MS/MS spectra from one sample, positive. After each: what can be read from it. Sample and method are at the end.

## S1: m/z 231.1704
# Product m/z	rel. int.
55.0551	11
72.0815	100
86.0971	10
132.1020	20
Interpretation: Ion C11H23N2O3+, likely [M+H]+ of C11H22N2O3; structure open. Likely class: Carboxylic acids and derivatives. Confidence 1.00. CE 27.5.
Candidates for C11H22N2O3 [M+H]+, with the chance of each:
- 8% Valylleucine, CC(C)CC(NC(=O)C(N)C(C)C)C(=O)O
- 5% ValylIsoleucine, CCC(C)C(NC(=O)C(N)C(C)C)C(=O)O
- 87% none of these
Annotated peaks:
- 55.0551 C4H7+ (C7H16N2O3 lost)
- 72.0815 C4H10N+ (C7H13NO3 lost)
- 86.0971 C5H12N+ (C6H11NO3 lost)
- 132.1020 C6H14NO2+ (C5H9NO lost)

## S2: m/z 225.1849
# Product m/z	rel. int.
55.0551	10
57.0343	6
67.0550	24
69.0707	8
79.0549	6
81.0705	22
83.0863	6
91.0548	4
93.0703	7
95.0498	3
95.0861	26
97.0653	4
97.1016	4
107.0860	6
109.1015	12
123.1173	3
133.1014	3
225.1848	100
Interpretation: The ion is C14H25O2+. Confidence 1.00. CE 27.5.
Annotated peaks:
- 55.0551 C4H7+ (C10H18O2 lost)
- 57.0343 C3H5O+ (C11H20O lost)
- 67.0550 C5H7+ (C9H18O2 lost)
- 69.0707 C5H9+ (C9H16O2 lost)
- 79.0549 C6H7+ (C8H18O2 lost)
- 81.0705 C6H9+ (C8H16O2 lost)
- 83.0863 C6H11+ (C8H14O2 lost)
- 91.0548 C7H7+ (C7H18O2 lost)
- 93.0703 C7H9+ (C7H16O2 lost)
- 95.0498 C6H7O+ (C8H18O lost)
- 95.0861 C7H11+ (C7H14O2 lost)
- 97.0653 C6H9O+ (C8H16O lost)
- 97.1016 C7H13+ (C7H12O2 lost)
- 107.0860 C8H11+ (C6H14O2 lost)
- 109.1015 C8H13+ (C6H12O2 lost)
- 123.1173 C9H15+ (C5H10O2 lost)
- 225.1848 C14H25O2+ precursor

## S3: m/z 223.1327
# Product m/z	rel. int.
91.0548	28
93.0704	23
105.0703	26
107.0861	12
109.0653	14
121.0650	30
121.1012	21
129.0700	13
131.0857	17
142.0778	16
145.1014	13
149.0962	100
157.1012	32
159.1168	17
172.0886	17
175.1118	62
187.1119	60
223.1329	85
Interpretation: Ion C13H19O3+, likely [M+H]+ of C13H18O3; structure open. Confidence 0.86. CE 27.5.
Annotated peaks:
- 91.0548 C7H7+ (C6H12O3 lost)
- 93.0704 C7H9+ (C6H10O3 lost)
- 105.0703 C8H9+ (C5H10O3 lost)
- 107.0861 C8H11+ (C5H8O3 lost)
- 109.0653 C7H9O+ (C6H10O2 lost)
- 121.0650 C8H9O+ (C5H10O2 lost)
- 121.1012 C9H13+ (C4H6O3 lost)
- 129.0700 C10H9+ (C3H10O3 lost)
- 131.0857 C10H11+ (C3H8O3 lost)
- 142.0778 C11H10+•
- 145.1014 C11H13+ (C2H6O3 lost)
- 149.0962 C10H13O+ (C3H6O2 lost)
- 157.1012 C12H13+ (CH6O3 lost)
- 159.1168 C12H15+ (CH2O2 + H2O lost)
- 172.0886 C12H12O+•
- 175.1118 C12H15O+ (CH4O2 lost)
- 187.1119 C13H15O+ (2 H2O lost)
- 223.1329 C13H19O3+ precursor

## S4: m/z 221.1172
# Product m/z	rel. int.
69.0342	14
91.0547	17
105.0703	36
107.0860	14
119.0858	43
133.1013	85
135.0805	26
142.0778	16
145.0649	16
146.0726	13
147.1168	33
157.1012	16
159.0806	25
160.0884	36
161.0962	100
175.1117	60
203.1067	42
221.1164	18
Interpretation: The ion is C13H17O3+. Confidence 1.00. CE 27.5.
Candidates, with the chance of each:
- 7% CC12CCC(=O)C(CCC(=O)O)C1CCC2=O as [M+H-H2O]+
- 5% CC(=O)C=CC12OC1(C)C=CC(=O)C2(C)C as [M+H]+
- 88% none of these
Annotated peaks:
- 69.0342 C4H5O+ (C9H12O2 lost)
- 91.0547 C7H7+ (C6H10O3 lost)
- 105.0703 C8H9+ (C5H8O3 lost)
- 107.0860 C8H11+ (C5H6O3 lost)
- 119.0858 C9H11+ (C4H6O3 lost)
- 133.1013 C10H13+ (C3H4O3 lost)
- 135.0805 C9H11O+ (C4H6O2 lost)
- 142.0778 C11H10+•
- 145.0649 C10H9O+ (C3H8O2 lost)
- 146.0726 C10H10O+•
- 147.1168 C11H15+ (C2H2O3 lost)
- 157.1012 C12H13+ (CH2O2 + H2O lost)
- 159.0806 C11H11O+ (C2H6O2 lost)
- 160.0884 C11H12O+•
- 161.0962 C11H13O+ (C2H4O2 lost)
- 175.1117 C12H15O+ (CH2O2 lost)
- 203.1067 C13H15O2+ (H2O lost)
- 221.1164 C13H17O3+ precursor

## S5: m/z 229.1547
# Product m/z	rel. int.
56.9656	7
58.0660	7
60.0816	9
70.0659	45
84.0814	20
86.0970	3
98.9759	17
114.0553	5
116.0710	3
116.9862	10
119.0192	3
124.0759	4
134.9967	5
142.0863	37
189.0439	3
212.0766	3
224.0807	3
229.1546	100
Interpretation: The ion is C11H21N2O3+. Likely class: Carboxylic acids and derivatives. Confidence 1.00. CE 27.5.
Candidates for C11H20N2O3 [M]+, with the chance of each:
- 30% Tmap, CC(C(=O)N1CCCC1C(=O)[O-])[N+](C)(C)C
- 70% none of these
Annotated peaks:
- 58.0660 C3H8N+ (C8H13NO3 lost)
- 60.0816 C3H10N+ (C8H11NO3 lost)
- 70.0659 C4H8N+ (C7H13NO3 lost)
- 84.0814 C5H10N+ (C6H11NO3 lost)
- 86.0970 C5H12N+ (C6H9NO3 lost)
- 114.0553 C5H8NO2+ (C6H13NO lost)
- 116.0710 C5H10NO2+ (C6H11NO lost)
- 124.0759 C7H10NO+ (C4H11NO2 lost)
- 142.0863 C7H12NO2+ (C4H9NO lost)
- 229.1546 C11H21N2O3+ precursor

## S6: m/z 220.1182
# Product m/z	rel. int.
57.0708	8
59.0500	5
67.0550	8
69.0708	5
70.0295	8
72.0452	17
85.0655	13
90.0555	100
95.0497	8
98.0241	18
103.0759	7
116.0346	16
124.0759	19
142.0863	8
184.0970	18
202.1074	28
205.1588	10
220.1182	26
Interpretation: Neutral formula C9H17NO5 ([M+H]+); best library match pantothenic acid, SMILES CC(C)(CO)C(O)C(=O)NCCC(=O)O. Stereochemistry is not determined. Compound class: Organic oxygen compounds > Organooxygen compounds. CE 27.5.
Annotated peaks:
- 57.0708 C4H9+ (C5H9NO5 lost)
- 59.0500 C3H7O+ (C6H11NO4 lost)
- 67.0550 C5H7+ (C4H11NO5 lost)
- 69.0708 C5H9+ (C4H9NO5 lost)
- 70.0295 C3H4NO+ (C6H14O4 lost)
- 72.0452 C3H6NO+ (C6H12O4 lost)
- 85.0655 C5H9O+ (C4H9NO4 lost)
- 90.0555 C3H8NO2+ (C6H10O3 lost)
- 95.0497 C6H7O+ (C3H11NO4 lost)
- 98.0241 C4H4NO2+ (C5H14O3 lost)
- 103.0759 C5H11O2+ from *C(O)C(C)(C)CO
- 116.0346 C4H6NO3+ from *C(=O)NCCC(=O)O
- 124.0759 C7H10NO+ (C2H8O4 lost)
- 142.0863 C7H12NO2+ (C2H6O3 lost)
- 184.0970 C9H14NO3+ (2 H2O lost)
- 202.1074 C9H16NO4+ (H2O lost)
- 220.1182 C9H18NO5+ precursor

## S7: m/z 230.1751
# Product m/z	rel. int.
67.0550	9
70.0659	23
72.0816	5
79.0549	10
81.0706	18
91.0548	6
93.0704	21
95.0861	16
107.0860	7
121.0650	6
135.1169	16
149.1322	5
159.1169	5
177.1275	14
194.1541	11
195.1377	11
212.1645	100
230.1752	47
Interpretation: Ion C12H24NO3+, likely [M+H]+ of C12H23NO3; structure open. Confidence 0.82. CE 27.5.
Annotated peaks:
- 67.0550 C5H7+ (C7H17NO3 lost)
- 70.0659 C4H8N+ (C8H16O3 lost)
- 72.0816 C4H10N+ (C8H14O3 lost)
- 79.0549 C6H7+ (C6H17NO3 lost)
- 81.0706 C6H9+ (C6H15NO3 lost)
- 91.0548 C7H7+ (C5H17NO3 lost)
- 93.0704 C7H9+ (C5H15NO3 lost)
- 95.0861 C7H11+ (C5H13NO3 lost)
- 107.0860 C8H11+ (C4H13NO3 lost)
- 121.0650 C8H9O+ (C4H15NO2 lost)
- 135.1169 C10H15+ (C2H9NO3 lost)
- 149.1322 C11H17+ (CH7NO3 lost)
- 159.1169 C12H15+ (H9NO3 lost)
- 177.1275 C12H17O+ (2 H2O + NH3 lost)
- 194.1541 C12H20NO+ (2 H2O lost)
- 195.1377 C12H19O2+ (H2O + NH3 lost)
- 212.1645 C12H22NO2+ (H2O lost)
- 230.1752 C12H24NO3+ precursor

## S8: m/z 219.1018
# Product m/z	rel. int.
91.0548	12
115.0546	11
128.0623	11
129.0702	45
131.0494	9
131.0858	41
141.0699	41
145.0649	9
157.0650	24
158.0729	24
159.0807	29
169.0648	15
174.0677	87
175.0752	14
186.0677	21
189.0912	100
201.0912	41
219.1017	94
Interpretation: The ion is C13H15O3+. Confidence 1.00. CE 27.5.
Annotated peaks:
- 91.0548 C7H7+ (C6H8O3 lost)
- 115.0546 C9H7+ (C4H8O3 lost)
- 128.0623 C10H8+•
- 129.0702 C10H9+ (C3H6O3 lost)
- 131.0494 C9H7O+ (C4H8O2 lost)
- 131.0858 C10H11+ (C3H4O3 lost)
- 141.0699 C11H9+ (C2H6O3 lost)
- 145.0649 C10H9O+ (C3H6O2 lost)
- 157.0650 C11H9O+ (C2H6O2 lost)
- 158.0729 C11H10O+•
- 159.0807 C11H11O+ (C2H4O2 lost)
- 169.0648 C12H9O+ (CH6O2 lost)
- 174.0677 C11H10O2+•
- 175.0752 C11H11O2+ (C2H4O lost)
- 186.0677 C12H10O2+•
- 189.0912 C12H13O2+ (CH2O lost)
- 201.0912 C13H13O2+ (H2O lost)
- 219.1017 C13H15O3+ precursor

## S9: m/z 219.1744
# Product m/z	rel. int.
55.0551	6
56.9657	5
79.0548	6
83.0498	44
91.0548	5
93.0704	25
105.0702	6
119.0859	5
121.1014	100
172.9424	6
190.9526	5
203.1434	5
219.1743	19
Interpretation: The ion is C15H23O+. Likely class: Prenol lipids. Confidence 1.00. CE 27.5.
Annotated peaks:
- 55.0551 C4H7+ (C11H16O lost)
- 79.0548 C6H7+ (C9H16O lost)
- 83.0498 C5H7O+ (C10H16 lost)
- 91.0548 C7H7+ (C8H16O lost)
- 93.0704 C7H9+ (C8H14O lost)
- 105.0702 C8H9+ (C7H14O lost)
- 119.0859 C9H11+ (C6H12O lost)
- 121.1014 C9H13+ (C6H10O lost)
- 203.1434 C14H19O+ (CH4 lost)
- 219.1743 C15H23O+ precursor

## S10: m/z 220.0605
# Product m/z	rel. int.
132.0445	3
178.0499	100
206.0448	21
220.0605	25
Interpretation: Ion C11H10NO4+, likely [M+H]+ of C11H9NO4; structure open. Confidence 0.98. CE 27.5.
Annotated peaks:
- 178.0499 C9H8NO3+ (C2H2O lost)
- 206.0448 C10H8NO4+ (CH2 lost)
- 220.0605 C11H10NO4+ precursor

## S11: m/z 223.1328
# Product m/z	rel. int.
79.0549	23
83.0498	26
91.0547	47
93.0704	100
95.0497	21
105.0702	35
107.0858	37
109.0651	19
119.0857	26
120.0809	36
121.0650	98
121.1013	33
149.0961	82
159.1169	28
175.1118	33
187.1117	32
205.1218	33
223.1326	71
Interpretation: Best formula C13H18O3 as [M+H]+; not identified further. CE 27.5.
Annotated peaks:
- 79.0549 C6H7+ (C7H12O3 lost)
- 83.0498 C5H7O+ (C8H12O2 lost)
- 91.0547 C7H7+ (C6H12O3 lost)
- 93.0704 C7H9+ (C6H10O3 lost)
- 95.0497 C6H7O+ (C7H12O2 lost)
- 105.0702 C8H9+ (C5H10O3 lost)
- 107.0858 C8H11+ (C5H8O3 lost)
- 109.0651 C7H9O+ (C6H10O2 lost)
- 119.0857 C9H11+ (C4H8O3 lost)
- 121.0650 C8H9O+ (C5H10O2 lost)
- 121.1013 C9H13+ (C4H6O3 lost)
- 149.0961 C10H13O+ (C3H6O2 lost)
- 159.1169 C12H15+ (CH2O2 + H2O lost)
- 175.1118 C12H15O+ (CH4O2 lost)
- 187.1117 C13H15O+ (2 H2O lost)
- 205.1218 C13H17O2+ (H2O lost)
- 223.1326 C13H19O3+ precursor

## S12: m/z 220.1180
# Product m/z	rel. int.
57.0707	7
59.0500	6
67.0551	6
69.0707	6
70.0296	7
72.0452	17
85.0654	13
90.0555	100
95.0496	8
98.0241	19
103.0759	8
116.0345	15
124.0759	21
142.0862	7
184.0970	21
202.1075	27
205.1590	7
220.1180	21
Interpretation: [M+H]+, C9H17NO5, CC(C)(CO)C(O)C(=O)NCCC(=O)O, pantothenic acid [level 2] No standard was run, so an isomer is possible. Belongs to Organic oxygen compounds > Organooxygen compounds. CE 27.5.
Annotated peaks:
- 57.0707 C4H9+ (C5H9NO5 lost)
- 59.0500 C3H7O+ (C6H11NO4 lost)
- 67.0551 C5H7+ (C4H11NO5 lost)
- 69.0707 C5H9+ (C4H9NO5 lost)
- 70.0296 C3H4NO+ (C6H14O4 lost)
- 72.0452 C3H6NO+ (C6H12O4 lost)
- 85.0654 C5H9O+ (C4H9NO4 lost)
- 90.0555 C3H8NO2+ (C6H10O3 lost)
- 95.0496 C6H7O+ (C3H11NO4 lost)
- 98.0241 C4H4NO2+ (C5H14O3 lost)
- 103.0759 C5H11O2+ from *C(O)C(C)(C)CO
- 116.0345 C4H6NO3+ from *C(=O)NCCC(=O)O
- 124.0759 C7H10NO+ (C2H8O4 lost)
- 142.0862 C7H12NO2+ (C2H6O3 lost)
- 184.0970 C9H14NO3+ (2 H2O lost)
- 202.1075 C9H16NO4+ (H2O lost)
- 220.1180 C9H18NO5+ precursor

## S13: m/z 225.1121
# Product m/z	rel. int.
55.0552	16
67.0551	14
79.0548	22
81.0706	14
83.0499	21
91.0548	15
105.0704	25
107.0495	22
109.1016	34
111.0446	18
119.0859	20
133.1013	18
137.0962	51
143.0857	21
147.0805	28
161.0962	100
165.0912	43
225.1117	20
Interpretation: The ion is C12H17O4+. Confidence 1.00. CE 27.5.
Annotated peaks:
- 55.0552 C4H7+ (C8H10O4 lost)
- 67.0551 C5H7+ (C7H10O4 lost)
- 79.0548 C6H7+ (C6H10O4 lost)
- 81.0706 C6H9+ (C6H8O4 lost)
- 83.0499 C5H7O+ (C7H10O3 lost)
- 91.0548 C7H7+ (C5H10O4 lost)
- 105.0704 C8H9+ (C4H8O4 lost)
- 107.0495 C7H7O+ (C5H10O3 lost)
- 109.1016 C8H13+ (C4H4O4 lost)
- 111.0446 C6H7O2+ (C6H10O2 lost)
- 119.0859 C9H11+ (C3H6O4 lost)
- 133.1013 C10H13+ (C2H4O4 lost)
- 137.0962 C9H13O+ (C3H4O3 lost)
- 143.0857 C11H11+ (CH6O4 lost)
- 147.0805 C10H11O+ (C2H6O3 lost)
- 161.0962 C11H13O+ (CH2O2 + H2O lost)
- 165.0912 C10H13O2+ (C2H4O2 lost)
- 225.1117 C12H17O4+ precursor

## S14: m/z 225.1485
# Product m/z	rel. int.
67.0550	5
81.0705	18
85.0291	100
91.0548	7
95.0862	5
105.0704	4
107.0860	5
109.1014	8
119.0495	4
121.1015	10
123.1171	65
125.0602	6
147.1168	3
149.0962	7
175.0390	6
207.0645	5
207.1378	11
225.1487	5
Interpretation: The ion is C13H21O3+. Confidence 1.00. CE 27.5.
Annotated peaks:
- 67.0550 C5H7+ (C8H14O3 lost)
- 81.0705 C6H9+ (C7H12O3 lost)
- 85.0291 C4H5O2+ (C9H16O lost)
- 91.0548 C7H7+ (C6H14O3 lost)
- 95.0862 C7H11+ (C6H10O3 lost)
- 107.0860 C8H11+ (C5H10O3 lost)
- 109.1014 C8H13+ (C5H8O3 lost)
- 119.0495 C8H7O+ (C5H14O2 lost)
- 121.1015 C9H13+ (C4H8O3 lost)
- 123.1171 C9H15+ (C4H6O3 lost)
- 125.0602 C7H9O2+ (C6H12O lost)
- 149.0962 C10H13O+ (C3H8O2 lost)
- 207.1378 C13H19O2+ (H2O lost)
- 225.1487 C13H21O3+ precursor

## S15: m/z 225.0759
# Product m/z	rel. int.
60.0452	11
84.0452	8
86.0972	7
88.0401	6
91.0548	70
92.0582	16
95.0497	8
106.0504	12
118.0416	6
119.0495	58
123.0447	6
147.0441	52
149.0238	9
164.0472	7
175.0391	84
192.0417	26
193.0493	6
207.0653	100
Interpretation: [M+H]+, C11H12O5, C(=Cc1cc(OC)c(O)c(OC)c1)C(=O)O, Sinapic acid [level 2] A positional isomer or stereoisomer could give the same spectrum. Compound class: Phenylpropanoids and polyketides / Cinnamic acids and derivatives. CE 27.5.
Annotated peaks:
- 91.0548 C7H7+ benzyl/tropylium
- 95.0497 C6H7O+ (C5H6O4 lost)
- 119.0495 C8H7O+ (C3H6O4 lost)
- 123.0447 C7H7O2+ (C4H6O3 lost)
- 147.0441 C9H7O2+ coumaroyl acylium
- 149.0238 C8H5O3+ (C3H8O2 lost)
- 175.0391 C10H7O3+ (CH6O2 lost)
- 192.0417 C10H8O4+•
- 207.0653 C11H11O4+ (H2O lost)

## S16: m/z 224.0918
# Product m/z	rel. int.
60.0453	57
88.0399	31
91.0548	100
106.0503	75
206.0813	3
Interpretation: Ion C11H14NO4+, likely [M+H]+ of C11H13NO4; structure open. Likely class: Carboxylic acids and derivatives. Confidence 0.99. CE 27.5.
Candidates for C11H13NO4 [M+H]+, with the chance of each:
- 23% phenylacetylserine, O=C(Cc1ccccc1)NC(CO)C(=O)O
- 77% none of these
Annotated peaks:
- 60.0453 C2H6NO+ (C9H8O3 lost)
- 88.0399 C3H6NO2+ (C8H8O2 lost)
- 91.0548 C7H7+ (C4H7NO4 lost)
- 106.0503 C3H8NO3+ (C8H6O lost)

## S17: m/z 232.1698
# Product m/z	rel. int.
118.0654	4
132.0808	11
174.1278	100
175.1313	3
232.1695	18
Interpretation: Ion C15H22NO+, likely [M+H]+ of C15H21NO; structure open. Confidence 0.89. CE 27.5.
Annotated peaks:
- 132.0808 C9H10N+ (C6H12O lost)
- 174.1278 C12H16N+ (C3H6O lost)
- 232.1695 C15H22NO+ precursor

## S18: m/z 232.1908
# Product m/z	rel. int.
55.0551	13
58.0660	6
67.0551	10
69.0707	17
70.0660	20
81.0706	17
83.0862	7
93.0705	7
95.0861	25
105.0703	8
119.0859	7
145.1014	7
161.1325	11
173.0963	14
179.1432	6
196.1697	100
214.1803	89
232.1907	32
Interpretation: Ion C12H26NO3+, likely [M+H]+ of C12H25NO3; structure open. Confidence 0.80. CE 27.5.
Annotated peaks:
- 55.0551 C4H7+ (C8H19NO3 lost)
- 58.0660 C3H8N+ (C9H18O3 lost)
- 67.0551 C5H7+ (C7H19NO3 lost)
- 69.0707 C5H9+ (C7H17NO3 lost)
- 70.0660 C4H8N+ (C8H18O3 lost)
- 81.0706 C6H9+ (C6H17NO3 lost)
- 83.0862 C6H11+ (C6H15NO3 lost)
- 93.0705 C7H9+ (C5H17NO3 lost)
- 95.0861 C7H11+ (C5H15NO3 lost)
- 105.0703 C8H9+ (C4H17NO3 lost)
- 119.0859 C9H11+ (C3H15NO3 lost)
- 161.1325 C12H17+ (H9NO3 lost)
- 179.1432 C12H19O+ (2 H2O + NH3 lost)
- 196.1697 C12H22NO+ (2 H2O lost)
- 214.1803 C12H24NO2+ (H2O lost)
- 232.1907 C12H26NO3+ precursor

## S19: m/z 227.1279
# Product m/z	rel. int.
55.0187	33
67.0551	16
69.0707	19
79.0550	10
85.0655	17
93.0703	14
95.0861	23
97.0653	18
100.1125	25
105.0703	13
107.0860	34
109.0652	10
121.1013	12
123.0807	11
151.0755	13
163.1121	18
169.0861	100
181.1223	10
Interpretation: Ion C12H19O4+, likely [M+H]+ of C12H18O4; structure open. Confidence 0.91. CE 27.5.
Annotated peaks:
- 55.0187 C3H3O+ (C9H16O3 lost)
- 67.0551 C5H7+ (C7H12O4 lost)
- 69.0707 C5H9+ (C7H10O4 lost)
- 79.0550 C6H7+ (C6H12O4 lost)
- 85.0655 C5H9O+ (C7H10O3 lost)
- 93.0703 C7H9+ (C5H10O4 lost)
- 95.0861 C7H11+ (C5H8O4 lost)
- 97.0653 C6H9O+ (C6H10O3 lost)
- 105.0703 C8H9+ (C4H10O4 lost)
- 107.0860 C8H11+ (C4H8O4 lost)
- 109.0652 C7H9O+ (C5H10O3 lost)
- 121.1013 C9H13+ (C3H6O4 lost)
- 123.0807 C8H11O+ (C4H8O3 lost)
- 151.0755 C9H11O2+ (C3H8O2 lost)
- 163.1121 C11H15O+ (CH2O2 + H2O lost)
- 169.0861 C9H13O3+ (C3H6O lost)
- 181.1223 C11H17O2+ (CH2O2 lost)

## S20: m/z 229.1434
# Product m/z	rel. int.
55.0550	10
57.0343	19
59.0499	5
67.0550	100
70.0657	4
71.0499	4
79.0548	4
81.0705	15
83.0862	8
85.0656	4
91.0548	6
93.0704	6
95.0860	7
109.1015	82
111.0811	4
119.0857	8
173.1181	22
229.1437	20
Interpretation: Ion C12H21O4+, likely [M+H]+ of C12H20O4; structure open. Confidence 0.95. CE 27.5.
Annotated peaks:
- 55.0550 C4H7+ (C8H14O4 lost)
- 57.0343 C3H5O+ (C9H16O3 lost)
- 59.0499 C3H7O+ (C9H14O3 lost)
- 67.0550 C5H7+ (C7H14O4 lost)
- 81.0705 C6H9+ (C6H12O4 lost)
- 83.0862 C6H11+ (C6H10O4 lost)
- 91.0548 C7H7+ (C5H14O4 lost)
- 93.0704 C7H9+ (C5H12O4 lost)
- 95.0860 C7H11+ (C5H10O4 lost)
- 109.1015 C8H13+ (C4H8O4 lost)
- 119.0857 C9H11+ (C3H10O4 lost)
- 173.1181 C9H17O3+ (C3H4O lost)
- 229.1437 C12H21O4+ precursor

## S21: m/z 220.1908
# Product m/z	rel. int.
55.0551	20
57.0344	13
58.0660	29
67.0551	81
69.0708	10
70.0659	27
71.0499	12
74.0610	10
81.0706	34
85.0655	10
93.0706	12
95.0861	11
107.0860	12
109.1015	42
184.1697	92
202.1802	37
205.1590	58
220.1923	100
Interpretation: Ion C11H26NO3+, likely [M+H]+ of C11H25NO3; structure open. Confidence 0.92. CE 27.5.
Annotated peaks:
- 55.0551 C4H7+ (C7H19NO3 lost)
- 57.0344 C3H5O+ (C8H21NO2 lost)
- 58.0660 C3H8N+ (C8H18O3 lost)
- 67.0551 C5H7+ (C6H19NO3 lost)
- 69.0708 C5H9+ (C6H17NO3 lost)
- 70.0659 C4H8N+ (C7H18O3 lost)
- 71.0499 C4H7O+ (C7H19NO2 lost)
- 74.0610 C3H8NO+ (C8H18O2 lost)
- 81.0706 C6H9+ (C5H17NO3 lost)
- 85.0655 C5H9O+ (C6H17NO2 lost)
- 93.0706 C7H9+ (C4H17NO3 lost)
- 95.0861 C7H11+ (C4H15NO3 lost)
- 107.0860 C8H11+ (C3H15NO3 lost)
- 109.1015 C8H13+ (C3H13NO3 lost)
- 184.1697 C11H22NO+ (2 H2O lost)
- 202.1802 C11H24NO2+ (H2O lost)
- 220.1923 C11H26NO3+ precursor

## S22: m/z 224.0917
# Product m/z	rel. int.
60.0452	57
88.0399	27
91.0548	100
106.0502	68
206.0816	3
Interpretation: Ion C11H14NO4+, likely [M+H]+ of C11H13NO4; structure open. Likely class: Carboxylic acids and derivatives. Confidence 0.99. CE 27.5.
Candidates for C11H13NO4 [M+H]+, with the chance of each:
- 23% phenylacetylserine, O=C(Cc1ccccc1)NC(CO)C(=O)O
- 77% none of these
Annotated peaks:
- 60.0452 C2H6NO+ (C9H8O3 lost)
- 88.0399 C3H6NO2+ (C8H8O2 lost)
- 91.0548 C7H7+ (C4H7NO4 lost)
- 106.0502 C3H8NO3+ (C8H6O lost)

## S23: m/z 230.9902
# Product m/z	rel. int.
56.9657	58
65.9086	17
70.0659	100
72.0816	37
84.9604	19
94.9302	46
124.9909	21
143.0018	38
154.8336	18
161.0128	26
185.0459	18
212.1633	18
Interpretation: Unknown. CE 27.5.

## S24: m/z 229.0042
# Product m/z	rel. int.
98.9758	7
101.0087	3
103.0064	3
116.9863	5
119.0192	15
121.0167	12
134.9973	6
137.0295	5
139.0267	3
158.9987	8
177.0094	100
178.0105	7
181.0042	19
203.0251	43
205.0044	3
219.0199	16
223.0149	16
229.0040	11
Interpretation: Not annotated. CE 27.5.

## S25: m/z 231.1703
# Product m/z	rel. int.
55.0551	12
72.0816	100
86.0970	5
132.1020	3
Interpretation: Ion C11H23N2O3+, likely [M+H]+ of C11H22N2O3; structure open. Likely class: Carboxylic acids and derivatives. Confidence 1.00. CE 27.5.
Candidates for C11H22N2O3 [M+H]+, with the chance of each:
- 8% Valylleucine, CC(C)CC(NC(=O)C(N)C(C)C)C(=O)O
- 5% ValylIsoleucine, CCC(C)C(NC(=O)C(N)C(C)C)C(=O)O
- 87% none of these
Annotated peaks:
- 55.0551 C4H7+ (C7H16N2O3 lost)
- 72.0816 C4H10N+ (C7H13NO3 lost)
- 86.0970 C5H12N+ (C6H11NO3 lost)

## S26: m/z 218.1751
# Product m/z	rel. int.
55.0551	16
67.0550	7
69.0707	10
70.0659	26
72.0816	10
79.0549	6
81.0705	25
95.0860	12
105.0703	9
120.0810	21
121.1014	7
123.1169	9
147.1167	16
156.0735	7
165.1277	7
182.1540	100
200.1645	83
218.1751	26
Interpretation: Ion C11H24NO3+, likely [M+H]+ of C11H23NO3; structure open. Confidence 0.80. CE 27.5.
Candidates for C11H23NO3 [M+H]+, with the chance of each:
- 14% 11-amino-10-hydroxyundecanoic acid, NCC(O)CCCCCCCCC(=O)O
- 7% 11-amino-6-hydroxyundecanoic acid, NCCCCCC(O)CCCCC(=O)O
- 79% none of these
Annotated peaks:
- 55.0551 C4H7+ (C7H17NO3 lost)
- 67.0550 C5H7+ (C6H17NO3 lost)
- 69.0707 C5H9+ (C6H15NO3 lost)
- 70.0659 C4H8N+ (C7H16O3 lost)
- 72.0816 C4H10N+ (C7H14O3 lost)
- 79.0549 C6H7+ (C5H17NO3 lost)
- 81.0705 C6H9+ (C5H15NO3 lost)
- 95.0860 C7H11+ (C4H13NO3 lost)
- 105.0703 C8H9+ (C3H15NO3 lost)
- 120.0810 C8H10N+ (C3H14O3 lost)
- 121.1014 C9H13+ (C2H11NO3 lost)
- 123.1169 C9H15+ (C2H9NO3 lost)
- 147.1167 C11H15+ (H9NO3 lost)
- 165.1277 C11H17O+ (2 H2O + NH3 lost)
- 182.1540 C11H20NO+ (2 H2O lost)
- 200.1645 C11H22NO2+ (H2O lost)
- 218.1751 C11H24NO3+ precursor

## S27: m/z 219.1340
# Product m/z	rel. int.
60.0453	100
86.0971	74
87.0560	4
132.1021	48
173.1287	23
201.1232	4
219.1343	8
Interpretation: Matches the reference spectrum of Serylleucine. Formula C9H18N2O4, ion [M+H]+, structure CC(C)CC(NC(=O)C(N)CO)C(=O)O. Stereochemistry is not determined. Class: Organic acids and derivatives / Carboxylic acids and derivatives. CE 27.5.
Annotated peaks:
- 60.0453 C2H6NO+ (C7H13NO3 lost)
- 86.0971 C5H12N+ (C4H7NO4 lost)
- 87.0560 C3H7N2O+ (C6H12O3 lost)
- 132.1021 C6H14NO2+ (C3H5NO2 lost)
- 173.1287 C8H17N2O2+ (CH2O2 lost)
- 201.1232 C9H17N2O3+ (H2O lost)
- 219.1343 C9H19N2O4+ precursor

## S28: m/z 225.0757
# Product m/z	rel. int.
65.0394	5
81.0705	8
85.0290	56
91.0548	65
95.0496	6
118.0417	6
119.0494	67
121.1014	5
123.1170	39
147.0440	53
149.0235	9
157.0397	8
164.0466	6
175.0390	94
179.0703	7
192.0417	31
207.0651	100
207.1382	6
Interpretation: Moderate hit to Sinapic acid, COc1cc(C=CC(=O)O)cc(OC)c1O; C11H12O5 as [M+H]+. The formula is firmer than the structure. (Phenylpropanoids and polyketides / Cinnamic acids and derivatives). CE 27.5.
Annotated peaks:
- 65.0394 C5H5+ (C6H8O5 lost)
- 91.0548 C7H7+ (C4H6O5 lost)
- 95.0496 C6H7O+ (C5H6O4 lost)
- 119.0494 C8H7O+ (C3H6O4 lost)
- 147.0440 C9H7O2+ (C2H6O3 lost)
- 149.0235 C8H5O3+ (C3H8O2 lost)
- 175.0390 C10H7O3+ (CH6O2 lost)
- 179.0703 C10H11O3+ (CH2O2 lost)
- 192.0417 C10H8O4+•
- 207.0651 C11H11O4+ (H2O lost)

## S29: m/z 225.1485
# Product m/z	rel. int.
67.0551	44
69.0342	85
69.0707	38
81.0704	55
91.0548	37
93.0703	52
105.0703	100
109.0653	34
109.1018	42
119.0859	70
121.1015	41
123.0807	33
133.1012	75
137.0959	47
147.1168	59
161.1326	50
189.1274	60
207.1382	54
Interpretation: Ion C13H21O3+, likely [M+H]+ of C13H20O3; structure open. Confidence 0.98. CE 27.5.
Annotated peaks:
- 67.0551 C5H7+ (C8H14O3 lost)
- 69.0342 C4H5O+ (C9H16O2 lost)
- 69.0707 C5H9+ (C8H12O3 lost)
- 81.0704 C6H9+ (C7H12O3 lost)
- 91.0548 C7H7+ (C6H14O3 lost)
- 93.0703 C7H9+ (C6H12O3 lost)
- 105.0703 C8H9+ (C5H12O3 lost)
- 109.0653 C7H9O+ (C6H12O2 lost)
- 109.1018 C8H13+ (C5H8O3 lost)
- 119.0859 C9H11+ (C4H10O3 lost)
- 121.1015 C9H13+ (C4H8O3 lost)
- 123.0807 C8H11O+ (C5H10O2 lost)
- 133.1012 C10H13+ (C3H8O3 lost)
- 137.0959 C9H13O+ (C4H8O2 lost)
- 147.1168 C11H15+ (C2H6O3 lost)
- 161.1326 C12H17+ (CH2O2 + H2O lost)
- 189.1274 C13H17O+ (2 H2O lost)
- 207.1382 C13H19O2+ (H2O lost)
